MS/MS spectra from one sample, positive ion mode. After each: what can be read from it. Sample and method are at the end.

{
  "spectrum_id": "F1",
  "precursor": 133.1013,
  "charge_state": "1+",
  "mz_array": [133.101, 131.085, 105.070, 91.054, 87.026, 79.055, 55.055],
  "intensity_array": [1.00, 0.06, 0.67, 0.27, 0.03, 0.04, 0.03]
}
Composition C10H13+; not identified further. Elutes at 3.9 min.
Assigned peaks: m/z 55.055 C4H7+ (C6H6 lost); m/z 79.055 C6H7+ (C4H6 lost); m/z 91.054 C7H7+ (C3H6 lost); m/z 105.070 C8H9+ (C2H4 lost); m/z 133.101 C10H13+ precursor

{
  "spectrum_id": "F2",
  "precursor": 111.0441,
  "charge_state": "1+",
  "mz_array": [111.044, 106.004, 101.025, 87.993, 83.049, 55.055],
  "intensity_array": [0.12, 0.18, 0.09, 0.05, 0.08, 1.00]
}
Composition C6H7O2+; not identified further. Elutes at 3.4 min.
Assigned peaks: m/z 55.055 C4H7+ (C2O2 lost); m/z 83.049 C5H7O+ (CO lost); m/z 111.044 C6H7O2+ precursor
Chance of each structure for C6H6O2 [M+H]+: Hydroquinone, Oc1ccc(O)cc1 (19%); not listed (81%)

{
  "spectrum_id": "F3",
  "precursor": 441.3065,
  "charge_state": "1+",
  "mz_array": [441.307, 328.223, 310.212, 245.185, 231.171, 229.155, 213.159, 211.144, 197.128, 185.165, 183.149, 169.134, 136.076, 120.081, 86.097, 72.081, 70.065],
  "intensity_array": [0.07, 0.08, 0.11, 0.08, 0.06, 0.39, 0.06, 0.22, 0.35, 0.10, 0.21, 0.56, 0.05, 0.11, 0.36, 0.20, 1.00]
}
Ion C22H41N4O5+, likely [M+H]+ of C22H40N4O5; structure open. Elutes at 3.8 min.
Assigned peaks: m/z 70.065 C4H8N+; m/z 72.081 C4H10N+; m/z 86.097 C5H12N+; m/z 120.081 C8H10N+; m/z 136.076 C8H10NO+; m/z 169.134 C9H17N2O+; m/z 183.149 C10H19N2O+; m/z 185.165 C10H21N2O+; m/z 197.128 C10H17N2O2+; m/z 211.144 C11H19N2O2+; m/z 213.159 C11H21N2O2+; m/z 229.155 C11H21N2O3+; m/z 231.171 C11H23N2O3+; m/z 245.185 C12H25N2O3+; m/z 310.212 C16H28N3O3+; m/z 328.223 C16H30N3O4+; m/z 441.307 C22H41N4O5+ precursor

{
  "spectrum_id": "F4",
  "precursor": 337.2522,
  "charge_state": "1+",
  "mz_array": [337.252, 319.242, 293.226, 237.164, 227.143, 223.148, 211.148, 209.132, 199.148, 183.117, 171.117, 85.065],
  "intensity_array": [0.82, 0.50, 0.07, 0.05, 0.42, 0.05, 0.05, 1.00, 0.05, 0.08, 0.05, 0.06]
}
Best ion formula, uncertain: C24H33O+. Elutes at 3.6 min.
Assigned peaks: m/z 85.065 C5H9O+; m/z 171.117 C13H15+; m/z 183.117 C14H15+; m/z 199.148 C15H19+; m/z 209.132 C16H17+; m/z 211.148 C16H19+; m/z 223.148 C17H19+; m/z 227.143 C16H19O+; m/z 237.164 C18H21+; m/z 293.226 C22H29+ (C2H4O lost); m/z 319.242 C24H31+ (H2O lost); m/z 337.252 C24H33O+ precursor

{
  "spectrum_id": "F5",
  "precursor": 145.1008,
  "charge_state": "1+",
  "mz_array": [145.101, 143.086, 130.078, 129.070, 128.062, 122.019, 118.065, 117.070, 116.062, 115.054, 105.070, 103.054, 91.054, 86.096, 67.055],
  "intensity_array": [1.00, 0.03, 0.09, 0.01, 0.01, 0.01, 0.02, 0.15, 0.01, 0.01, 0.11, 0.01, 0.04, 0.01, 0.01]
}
Composition C11H13+; not identified further. Elutes at 3.8 min.
Assigned peaks: m/z 67.055 C5H7+ (C6H6 lost); m/z 91.054 C7H7+ (C4H6 lost); m/z 103.054 C8H7+ (C3H6 lost); m/z 105.070 C8H9+ (C3H4 lost); m/z 115.054 C9H7+ (C2H6 lost); m/z 117.070 C9H9+ (C2H4 lost); m/z 129.070 C10H9+ (CH4 lost); m/z 130.078 C10H10+•; m/z 145.101 C11H13+ precursor

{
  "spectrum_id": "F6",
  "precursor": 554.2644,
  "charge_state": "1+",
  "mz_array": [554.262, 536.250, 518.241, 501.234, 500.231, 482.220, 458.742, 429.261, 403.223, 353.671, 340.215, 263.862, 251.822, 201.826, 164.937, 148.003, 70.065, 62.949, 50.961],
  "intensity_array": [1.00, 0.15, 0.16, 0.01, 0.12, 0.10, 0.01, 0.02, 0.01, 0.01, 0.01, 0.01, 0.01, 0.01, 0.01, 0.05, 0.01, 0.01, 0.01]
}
Unknown. Elutes at 3.5 min.

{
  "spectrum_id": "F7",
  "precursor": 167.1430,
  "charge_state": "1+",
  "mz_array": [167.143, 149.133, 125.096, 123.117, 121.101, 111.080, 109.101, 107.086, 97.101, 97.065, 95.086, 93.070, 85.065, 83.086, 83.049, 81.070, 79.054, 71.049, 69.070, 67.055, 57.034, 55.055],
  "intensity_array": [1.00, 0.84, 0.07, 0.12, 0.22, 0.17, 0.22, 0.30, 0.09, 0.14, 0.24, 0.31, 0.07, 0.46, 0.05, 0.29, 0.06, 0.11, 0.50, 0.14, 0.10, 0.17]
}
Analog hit: 12-Hydroxy lauric acid | O=C(O)CCCCCCCCCCCO | [M+H-2H2O]+ | delta -14.0157 | -CH2. Ion formula C11H19O+. Elutes at 4.3 min.
Assigned peaks: m/z 55.055 C4H7+; m/z 57.034 C3H5O+; m/z 67.055 C5H7+; m/z 69.070 C5H9+ (C6H10O lost); m/z 71.049 C4H7O+ (C7H12 lost); m/z 79.054 C6H7+ (C5H12O lost); m/z 81.070 C6H9+ (C5H10O lost); m/z 83.049 C5H7O+ (C6H12 lost); m/z 83.086 C6H11+ (C5H8O lost); m/z 85.065 C5H9O+ (C6H10 lost); m/z 93.070 C7H9+ (C4H10O lost); m/z 95.086 C7H11+ (C4H8O lost); m/z 97.065 C6H9O+ (C5H10 lost); m/z 97.101 C7H13+ (C4H6O lost); m/z 107.086 C8H11+ (C3H8O lost); m/z 109.101 C8H13+ (C3H6O lost); m/z 111.080 C7H11O+ (C4H8 lost); m/z 121.101 C9H13+ (C2H6O lost); m/z 123.117 C9H15+ (C2H4O lost); m/z 125.096 C8H13O+ (C3H6 lost); m/z 149.133 C11H17+ (H2O lost); m/z 167.143 C11H19O+ precursor

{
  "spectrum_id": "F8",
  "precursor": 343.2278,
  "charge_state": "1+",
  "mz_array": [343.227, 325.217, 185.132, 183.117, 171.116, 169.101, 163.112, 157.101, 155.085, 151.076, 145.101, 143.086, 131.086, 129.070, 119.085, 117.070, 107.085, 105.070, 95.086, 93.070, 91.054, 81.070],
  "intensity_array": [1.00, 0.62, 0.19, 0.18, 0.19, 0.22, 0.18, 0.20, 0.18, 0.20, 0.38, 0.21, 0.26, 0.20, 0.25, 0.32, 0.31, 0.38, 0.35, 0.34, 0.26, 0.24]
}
The ion is best explained as C22H31O3+. Elutes at 4.2 min.
Assigned peaks: m/z 81.070 C6H9+; m/z 91.054 C7H7+; m/z 93.070 C7H9+; m/z 95.086 C7H11+; m/z 105.070 C8H9+; m/z 107.085 C8H11+; m/z 117.070 C9H9+; m/z 119.085 C9H11+; m/z 129.070 C10H9+; m/z 131.086 C10H11+; m/z 143.086 C11H11+; m/z 145.101 C11H13+; m/z 151.076 C9H11O2+; m/z 155.085 C12H11+; m/z 157.101 C12H13+; m/z 163.112 C11H15O+; m/z 169.101 C13H13+; m/z 171.116 C13H15+; m/z 183.117 C14H15+; m/z 185.132 C14H17+; m/z 325.217 C22H29O2+ (H2O lost); m/z 343.227 C22H31O3+ precursor

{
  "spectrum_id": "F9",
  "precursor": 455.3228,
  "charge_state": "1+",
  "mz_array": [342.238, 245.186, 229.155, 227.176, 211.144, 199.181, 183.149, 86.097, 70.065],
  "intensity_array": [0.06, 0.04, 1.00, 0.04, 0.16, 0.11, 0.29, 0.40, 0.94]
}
Ion C23H43N4O5+, likely [M+H]+ of C23H42N4O5; structure open. Likely class: Polypeptides. Elutes at 3.9 min.
Assigned peaks: m/z 70.065 C4H8N+; m/z 86.097 C5H12N+; m/z 183.149 C10H19N2O+; m/z 199.181 C11H23N2O+; m/z 211.144 C11H19N2O2+; m/z 227.176 C12H23N2O2+; m/z 229.155 C11H21N2O3+; m/z 245.186 C12H25N2O3+; m/z 342.238 C17H32N3O4+

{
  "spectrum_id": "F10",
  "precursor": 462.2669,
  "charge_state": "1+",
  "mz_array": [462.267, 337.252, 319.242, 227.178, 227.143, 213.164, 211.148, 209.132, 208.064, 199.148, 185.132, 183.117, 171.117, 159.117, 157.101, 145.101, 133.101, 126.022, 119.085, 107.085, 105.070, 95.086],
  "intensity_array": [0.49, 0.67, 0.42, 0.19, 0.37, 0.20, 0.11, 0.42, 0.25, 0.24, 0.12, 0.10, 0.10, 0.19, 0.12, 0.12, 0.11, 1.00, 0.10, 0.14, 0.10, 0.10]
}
Best ion formula, uncertain: C26H40NO4S+. Elutes at 3.6 min.
Assigned peaks: m/z 95.086 C7H11+; m/z 105.070 C8H9+; m/z 107.085 C8H11+; m/z 119.085 C9H11+; m/z 126.022 C2H8NO3S+; m/z 133.101 C10H13+; m/z 145.101 C11H13+; m/z 157.101 C12H13+; m/z 159.117 C12H15+; m/z 171.117 C13H15+; m/z 183.117 C14H15+; m/z 185.132 C14H17+; m/z 199.148 C15H19+; m/z 208.064 C7H14NO4S+; m/z 209.132 C16H17+; m/z 211.148 C16H19+; m/z 213.164 C16H21+; m/z 227.143 C16H19O+; m/z 319.242 C24H31+; m/z 337.252 C24H33O+; m/z 462.267 C26H40NO4S+ precursor

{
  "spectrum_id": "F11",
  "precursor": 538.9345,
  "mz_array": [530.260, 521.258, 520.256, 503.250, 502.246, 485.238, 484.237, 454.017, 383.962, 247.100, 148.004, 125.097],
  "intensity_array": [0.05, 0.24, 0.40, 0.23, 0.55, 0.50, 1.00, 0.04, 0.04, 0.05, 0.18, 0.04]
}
No confident match or formula. Elutes at 3.7 min.

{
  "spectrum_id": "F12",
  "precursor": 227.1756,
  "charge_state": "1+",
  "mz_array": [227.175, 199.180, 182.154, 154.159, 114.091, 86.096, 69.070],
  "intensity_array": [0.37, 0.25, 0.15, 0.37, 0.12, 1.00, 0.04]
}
Composition C12H23N2O2+; not identified further. Likely class: Carboxylic acids and derivatives. Elutes at 3.4 min.
Assigned peaks: m/z 69.070 C5H9+; m/z 86.096 C5H12N+; m/z 114.091 C6H12NO+; m/z 154.159 C10H20N+ (C2H3NO2 lost); m/z 182.154 C11H20NO+ (CH3NO lost); m/z 199.180 C11H23N2O+ (CO lost); m/z 227.175 C12H23N2O2+ precursor

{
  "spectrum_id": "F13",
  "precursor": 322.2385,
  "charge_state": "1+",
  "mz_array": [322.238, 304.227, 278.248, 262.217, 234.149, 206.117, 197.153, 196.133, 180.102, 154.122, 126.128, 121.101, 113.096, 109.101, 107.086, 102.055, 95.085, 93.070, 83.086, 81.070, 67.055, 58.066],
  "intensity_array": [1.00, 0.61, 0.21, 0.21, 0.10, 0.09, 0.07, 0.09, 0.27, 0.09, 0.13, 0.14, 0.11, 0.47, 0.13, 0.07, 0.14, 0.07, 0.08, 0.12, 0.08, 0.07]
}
Best ion formula, uncertain: C19H32NO3+. Elutes at 3.8 min.
Assigned peaks: m/z 58.066 C3H8N+; m/z 67.055 C5H7+; m/z 81.070 C6H9+; m/z 83.086 C6H11+; m/z 93.070 C7H9+; m/z 95.085 C7H11+; m/z 102.055 C4H8NO2+; m/z 107.086 C8H11+; m/z 109.101 C8H13+; m/z 113.096 C7H13O+; m/z 121.101 C9H13+; m/z 126.128 C8H16N+; m/z 154.122 C9H16NO+; m/z 180.102 C10H14NO2+; m/z 196.133 C11H18NO2+; m/z 197.153 C12H21O2+; m/z 206.117 C12H16NO2+; m/z 234.149 C14H20NO2+ (C5H12O lost); m/z 262.217 C17H28NO+ (C2H4O2 lost); m/z 278.248 C18H32NO+ (CO2 lost); m/z 304.227 C19H30NO2+ (H2O lost); m/z 322.238 C19H32NO3+ precursor

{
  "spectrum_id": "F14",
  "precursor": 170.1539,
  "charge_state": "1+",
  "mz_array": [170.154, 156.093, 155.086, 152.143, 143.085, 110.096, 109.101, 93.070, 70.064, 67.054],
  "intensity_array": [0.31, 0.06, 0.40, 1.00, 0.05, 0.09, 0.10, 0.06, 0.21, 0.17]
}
Ion C10H20NO+, likely [M+H]+ of C10H19NO; structure open. Elutes at 4.0 min.
Assigned peaks: m/z 67.054 C5H7+; m/z 70.064 C4H8N+; m/z 93.070 C7H9+ (C3H11NO lost); m/z 109.101 C8H13+ (C2H7NO lost); m/z 110.096 C7H12N+ (C3H8O lost); m/z 152.143 C10H18N+ (H2O lost); m/z 170.154 C10H20NO+ precursor

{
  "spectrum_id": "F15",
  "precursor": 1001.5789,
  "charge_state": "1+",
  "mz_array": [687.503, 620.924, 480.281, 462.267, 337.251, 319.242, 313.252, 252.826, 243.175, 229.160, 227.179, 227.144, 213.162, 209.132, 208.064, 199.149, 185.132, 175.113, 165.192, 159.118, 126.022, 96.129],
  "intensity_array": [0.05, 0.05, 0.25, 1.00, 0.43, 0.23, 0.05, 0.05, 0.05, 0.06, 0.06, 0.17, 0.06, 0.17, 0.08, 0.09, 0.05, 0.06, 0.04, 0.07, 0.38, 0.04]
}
Unknown. Elutes at 3.9 min.

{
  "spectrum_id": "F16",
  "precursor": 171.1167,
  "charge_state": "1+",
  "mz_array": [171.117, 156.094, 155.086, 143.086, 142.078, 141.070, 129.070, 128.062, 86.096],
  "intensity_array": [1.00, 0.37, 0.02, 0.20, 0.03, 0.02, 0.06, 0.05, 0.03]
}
Composition C13H15+; not identified further. Elutes at 3.8 min.
Assigned peaks: m/z 128.062 C10H8+•; m/z 129.070 C10H9+ (C3H6 lost); m/z 141.070 C11H9+ (C2H6 lost); m/z 143.086 C11H11+ (C2H4 lost); m/z 155.086 C12H11+ (CH4 lost); m/z 156.094 C12H12+•; m/z 171.117 C13H15+ precursor

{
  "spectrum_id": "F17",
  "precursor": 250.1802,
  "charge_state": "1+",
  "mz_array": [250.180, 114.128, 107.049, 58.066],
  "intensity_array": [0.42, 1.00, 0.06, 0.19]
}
Ion C15H24NO2+, likely [M+H]+ of C15H23NO2; structure open. Elutes at 3.9 min.
Assigned peaks: m/z 58.066 C3H8N+; m/z 107.049 C7H7O+; m/z 114.128 C7H16N+; m/z 250.180 C15H24NO2+ precursor

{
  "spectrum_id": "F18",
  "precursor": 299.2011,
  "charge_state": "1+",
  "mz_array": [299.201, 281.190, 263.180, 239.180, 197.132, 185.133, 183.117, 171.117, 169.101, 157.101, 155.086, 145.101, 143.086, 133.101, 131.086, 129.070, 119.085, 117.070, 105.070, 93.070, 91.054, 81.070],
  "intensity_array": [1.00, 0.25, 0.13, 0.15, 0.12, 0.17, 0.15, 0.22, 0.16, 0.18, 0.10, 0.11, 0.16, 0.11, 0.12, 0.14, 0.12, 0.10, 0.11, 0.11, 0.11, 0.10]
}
Composition C20H27O2+; not identified further. Elutes at 4.1 min.
Assigned peaks: m/z 81.070 C6H9+; m/z 91.054 C7H7+; m/z 93.070 C7H9+; m/z 105.070 C8H9+; m/z 117.070 C9H9+; m/z 119.085 C9H11+; m/z 129.070 C10H9+; m/z 131.086 C10H11+; m/z 133.101 C10H13+; m/z 143.086 C11H11+; m/z 145.101 C11H13+; m/z 155.086 C12H11+; m/z 157.101 C12H13+; m/z 169.101 C13H13+; m/z 171.117 C13H15+; m/z 183.117 C14H15+; m/z 185.133 C14H17+; m/z 197.132 C15H17+; m/z 239.180 C18H23+ (C2H4O2 lost); m/z 263.180 C20H23+ (2 H2O lost); m/z 281.190 C20H25O+ (H2O lost); m/z 299.201 C20H27O2+ precursor

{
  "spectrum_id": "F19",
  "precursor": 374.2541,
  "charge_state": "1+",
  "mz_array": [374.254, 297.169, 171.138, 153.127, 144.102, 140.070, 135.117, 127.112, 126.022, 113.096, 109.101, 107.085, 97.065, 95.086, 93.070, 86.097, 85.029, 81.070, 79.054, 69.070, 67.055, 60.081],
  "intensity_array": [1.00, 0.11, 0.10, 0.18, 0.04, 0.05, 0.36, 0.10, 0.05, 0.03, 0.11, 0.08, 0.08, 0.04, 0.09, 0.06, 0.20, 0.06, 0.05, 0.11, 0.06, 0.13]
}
[M+H]+ of CAR 12:1;O2, C19H35NO6 (rule-based lipid annotation). Only the carbons, unsaturation and extra oxygens of the chain are known. Elutes at 4.0 min.
Assigned peaks: m/z 60.081 C3H10N+; m/z 67.055 C5H7+; m/z 69.070 C5H9+; m/z 79.054 C6H7+; m/z 81.070 C6H9+; m/z 85.029 C4H5O2+; m/z 86.097 C5H12N+; m/z 93.070 C7H9+; m/z 95.086 C7H11+; m/z 97.065 C6H9O+; m/z 107.085 C8H11+; m/z 109.101 C8H13+; m/z 113.096 C7H13O+; m/z 127.112 C8H15O+; m/z 135.117 C10H15+; m/z 140.070 C7H10NO2+; m/z 144.102 C7H14NO2+; m/z 153.127 C10H17O+; m/z 171.138 C10H19O2+; m/z 297.169 C16H25O5+ (C3H11NO lost); m/z 374.254 C19H36NO6+ precursor

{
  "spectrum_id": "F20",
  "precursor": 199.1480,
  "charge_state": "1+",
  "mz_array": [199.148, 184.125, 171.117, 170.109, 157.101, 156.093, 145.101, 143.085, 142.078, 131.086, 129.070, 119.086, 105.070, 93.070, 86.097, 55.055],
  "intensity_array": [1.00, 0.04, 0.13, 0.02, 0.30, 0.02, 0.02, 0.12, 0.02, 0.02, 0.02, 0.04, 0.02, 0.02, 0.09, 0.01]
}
The ion is best explained as C15H19+. Elutes at 3.8 min.
Assigned peaks: m/z 55.055 C4H7+; m/z 93.070 C7H9+; m/z 105.070 C8H9+ (C7H10 lost); m/z 119.086 C9H11+ (C6H8 lost); m/z 129.070 C10H9+ (C5H10 lost); m/z 131.086 C10H11+ (C5H8 lost); m/z 143.085 C11H11+ (C4H8 lost); m/z 145.101 C11H13+ (C4H6 lost); m/z 157.101 C12H13+ (C3H6 lost); m/z 171.117 C13H15+ (C2H4 lost); m/z 184.125 C14H16+•; m/z 199.148 C15H19+ precursor

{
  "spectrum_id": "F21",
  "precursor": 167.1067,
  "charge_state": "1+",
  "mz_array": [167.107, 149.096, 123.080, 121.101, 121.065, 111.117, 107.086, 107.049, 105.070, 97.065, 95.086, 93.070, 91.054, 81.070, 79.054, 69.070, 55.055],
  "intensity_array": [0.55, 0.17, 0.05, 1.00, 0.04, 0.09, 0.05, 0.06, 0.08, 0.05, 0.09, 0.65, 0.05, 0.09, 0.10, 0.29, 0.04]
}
Composition C10H15O2+; not identified further. Elutes at 4.1 min.
Assigned peaks: m/z 55.055 C4H7+; m/z 69.070 C5H9+ (C5H6O2 lost); m/z 79.054 C6H7+ (C4H8O2 lost); m/z 81.070 C6H9+ (C4H6O2 lost); m/z 91.054 C7H7+ (C3H8O2 lost); m/z 93.070 C7H9+ (C3H6O2 lost); m/z 95.086 C7H11+ (C3H4O2 lost); m/z 97.065 C6H9O+ (C4H6O lost); m/z 105.070 C8H9+ (C2H6O2 lost); m/z 107.049 C7H7O+ (C3H8O lost); m/z 107.086 C8H11+ (C2H4O2 lost); m/z 111.117 C8H15+ (C2O2 lost); m/z 121.065 C8H9O+ (C2H6O lost); m/z 121.101 C9H13+ (CH2O2 lost); m/z 123.080 C8H11O+ (C2H4O lost); m/z 149.096 C10H13O+ (H2O lost); m/z 167.107 C10H15O2+ precursor

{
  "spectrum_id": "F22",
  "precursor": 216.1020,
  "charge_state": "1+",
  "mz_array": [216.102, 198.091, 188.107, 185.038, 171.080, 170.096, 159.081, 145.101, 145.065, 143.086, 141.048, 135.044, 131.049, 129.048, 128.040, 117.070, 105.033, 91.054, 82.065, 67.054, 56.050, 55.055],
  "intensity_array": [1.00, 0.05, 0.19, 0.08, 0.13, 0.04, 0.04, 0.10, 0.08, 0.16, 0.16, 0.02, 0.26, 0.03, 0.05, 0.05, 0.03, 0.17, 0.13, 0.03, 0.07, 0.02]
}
Composition C13H14NO2+; not identified further. Elutes at 3.1 min.
Assigned peaks: m/z 55.055 C4H7+; m/z 56.050 C3H6N+; m/z 67.054 C5H7+; m/z 82.065 C5H8N+; m/z 91.054 C7H7+; m/z 105.033 C7H5O+; m/z 117.070 C9H9+ (C4H5NO2 lost); m/z 131.049 C9H7O+ (C4H7NO lost); m/z 135.044 C8H7O2+ (C5H7N lost); m/z 143.086 C11H11+ (C2H3NO2 lost); m/z 145.065 C10H9O+ (C3H5NO lost); m/z 145.101 C11H13+ (C2HNO2 lost); m/z 159.081 C11H11O+ (C2H3NO lost); m/z 170.096 C12H12N+ (CH2O2 lost); m/z 171.080 C12H11O+ (CH3NO lost); m/z 188.107 C12H14NO+ (CO lost); m/z 198.091 C13H12NO+ (H2O lost); m/z 216.102 C13H14NO2+ precursor

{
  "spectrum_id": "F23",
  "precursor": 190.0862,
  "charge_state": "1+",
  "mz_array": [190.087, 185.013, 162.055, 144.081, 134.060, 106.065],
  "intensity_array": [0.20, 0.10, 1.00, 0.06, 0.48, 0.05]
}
Composition C11H12NO2+; not identified further. Elutes at 3.5 min.
Assigned peaks: m/z 106.065 C7H8N+ (C4H4O2 lost); m/z 134.060 C8H8NO+ (C3H4O lost); m/z 144.081 C10H10N+ (CH2O2 lost); m/z 162.055 C9H8NO2+ (C2H4 lost); m/z 190.087 C11H12NO2+ precursor
Chance of each structure for C11H11NO2 [M+H]+: ethyl phenylcyanoacetate, CCOC(=O)C(C#N)c1ccccc1 (14%); not listed (86%)

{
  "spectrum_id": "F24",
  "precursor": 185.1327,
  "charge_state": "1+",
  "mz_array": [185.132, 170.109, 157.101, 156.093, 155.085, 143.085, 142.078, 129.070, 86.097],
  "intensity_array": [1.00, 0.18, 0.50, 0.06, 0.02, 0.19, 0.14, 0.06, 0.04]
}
Composition C14H17+; not identified further. Elutes at 3.9 min.
Assigned peaks: m/z 129.070 C10H9+ (C4H8 lost); m/z 142.078 C11H10+•; m/z 143.085 C11H11+ (C3H6 lost); m/z 155.085 C12H11+ (C2H6 lost); m/z 156.093 C12H12+•; m/z 157.101 C12H13+ (C2H4 lost); m/z 170.109 C13H14+•; m/z 185.132 C14H17+ precursor

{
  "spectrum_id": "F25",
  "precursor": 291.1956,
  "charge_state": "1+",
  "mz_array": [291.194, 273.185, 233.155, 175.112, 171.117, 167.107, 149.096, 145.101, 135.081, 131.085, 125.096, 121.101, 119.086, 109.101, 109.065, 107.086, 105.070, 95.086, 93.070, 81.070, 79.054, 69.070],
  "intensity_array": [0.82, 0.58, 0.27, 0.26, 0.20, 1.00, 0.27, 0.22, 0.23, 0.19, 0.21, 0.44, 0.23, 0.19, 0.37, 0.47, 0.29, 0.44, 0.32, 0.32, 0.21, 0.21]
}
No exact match. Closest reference: FA 18:4;O ([M+H]+ 293.2111), shifted by -2.0157 (-H2). So [M+H]+ of C18H26O3. Treat the relationship as a lead only. Elutes at 4.1 min.
Assigned peaks: m/z 69.070 C5H9+; m/z 79.054 C6H7+; m/z 81.070 C6H9+; m/z 93.070 C7H9+; m/z 95.086 C7H11+; m/z 105.070 C8H9+; m/z 107.086 C8H11+; m/z 109.065 C7H9O+; m/z 109.101 C8H13+; m/z 119.086 C9H11+; m/z 121.101 C9H13+; m/z 125.096 C8H13O+; m/z 131.085 C10H11+; m/z 135.081 C9H11O+; m/z 145.101 C11H13+; m/z 149.096 C10H13O+; m/z 167.107 C10H15O2+; m/z 171.117 C13H15+; m/z 175.112 C12H15O+; m/z 273.185 C18H25O2+ (H2O lost); m/z 291.194 C18H27O3+ precursor

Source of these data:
Source given for the study: environmental samples
Instrument: Q Exactive
Method: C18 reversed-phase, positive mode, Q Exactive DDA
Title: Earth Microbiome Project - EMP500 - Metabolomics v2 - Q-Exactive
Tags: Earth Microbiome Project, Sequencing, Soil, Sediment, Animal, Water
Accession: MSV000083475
